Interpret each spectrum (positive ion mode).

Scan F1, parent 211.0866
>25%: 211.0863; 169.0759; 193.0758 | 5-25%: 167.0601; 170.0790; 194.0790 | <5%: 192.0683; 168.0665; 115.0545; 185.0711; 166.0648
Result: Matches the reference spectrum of 1-acetyl beta carboline. Formula C13H10N2O, ion [M+H]+, structure CC(=O)c1nccc2c1[nH]c1ccccc12. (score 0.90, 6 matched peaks). It comes off at 8.6 min.
Annotated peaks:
- 166.0648 C12H8N+ (CH3NO lost)
- 167.0601 C11H7N2+ (C2H4O lost)
- 169.0759 C11H9N2+ (C2H2O lost)
- 185.0711 C11H9N2O+ (C2H2 lost)
- 193.0758 C13H9N2+ (H2O lost)
- 211.0863 C13H11N2O+ precursor

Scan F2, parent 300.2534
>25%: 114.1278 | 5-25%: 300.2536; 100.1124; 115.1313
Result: Ion formula C17H34NO3+; adduct and structure open. It comes off at 8.7 min.
Annotated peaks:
- 100.1124 C6H14N+
- 114.1278 C7H16N+
- 300.2536 C17H34NO3+ precursor

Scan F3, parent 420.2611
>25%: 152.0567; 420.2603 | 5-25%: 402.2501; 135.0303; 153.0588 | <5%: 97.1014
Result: Likely formula C21H33N5O4 ([M+H]+, ion C21H34N5O4+). It comes off at 9.0 min.
Annotated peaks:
- 97.1014 C7H13+
- 135.0303 C5H3N4O+
- 152.0567 C5H6N5O+
- 402.2501 C21H32N5O3+ (H2O lost)
- 420.2603 C21H34N5O4+ precursor
Ranked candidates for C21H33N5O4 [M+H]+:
- O=C(O)CCCCCCCCCCCCCCC(=O)Nc1nc2[nH]cnc2c(=O)[nH]1 (in silico) (0.23)
- something else (0.77)

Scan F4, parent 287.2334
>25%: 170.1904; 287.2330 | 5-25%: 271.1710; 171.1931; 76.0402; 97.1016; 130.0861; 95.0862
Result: Likely formula C15H30N2O3 ([M+H]+, ion C15H31N2O3+). Class: Carboxylic acids and derivatives. It comes off at 9.0 min.
Annotated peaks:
- 76.0402 C2H6NO2+
- 95.0862 C7H11+
- 97.1016 C7H13+
- 130.0861 C6H12NO2+
- 170.1904 C11H24N+
- 287.2330 C15H31N2O3+ precursor
Ranked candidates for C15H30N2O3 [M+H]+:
- CCCCCCCCCCNCCC(=O)NCC(=O)O (in silico) (0.15)
- something else (0.85)

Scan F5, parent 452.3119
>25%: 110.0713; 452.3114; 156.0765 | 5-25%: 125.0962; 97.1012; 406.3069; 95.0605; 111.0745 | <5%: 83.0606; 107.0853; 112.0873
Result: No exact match. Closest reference: FA 18:2 amide of histidine ([M+H]+ 418.3064), shifted by +34.0055 (+H2O2). Likely C24H41N3O5, observed as [M+H]+. Likely change: two hydroxyls across a double bond. The link is tentative. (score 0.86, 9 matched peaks). It comes off at 9.0 min.
Annotated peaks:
- 83.0606 C4H7N2+
- 95.0605 C5H7N2+
- 110.0713 C5H8N3+
- 112.0873 C5H10N3+
- 156.0765 C6H10N3O2+
- 406.3069 C23H40N3O3+ (CH2O2 lost)
- 452.3114 C24H42N3O5+ precursor

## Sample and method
Source: Pseudoalteromonas
MS platform: impact II
Study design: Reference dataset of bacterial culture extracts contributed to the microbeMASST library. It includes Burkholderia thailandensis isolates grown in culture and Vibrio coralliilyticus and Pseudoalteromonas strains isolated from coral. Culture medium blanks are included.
Material: bacterial culture from coral isolate
Extract: dried (lyophilized) material
Keywords: microbeMAAST, Burkholderia, Virbrio
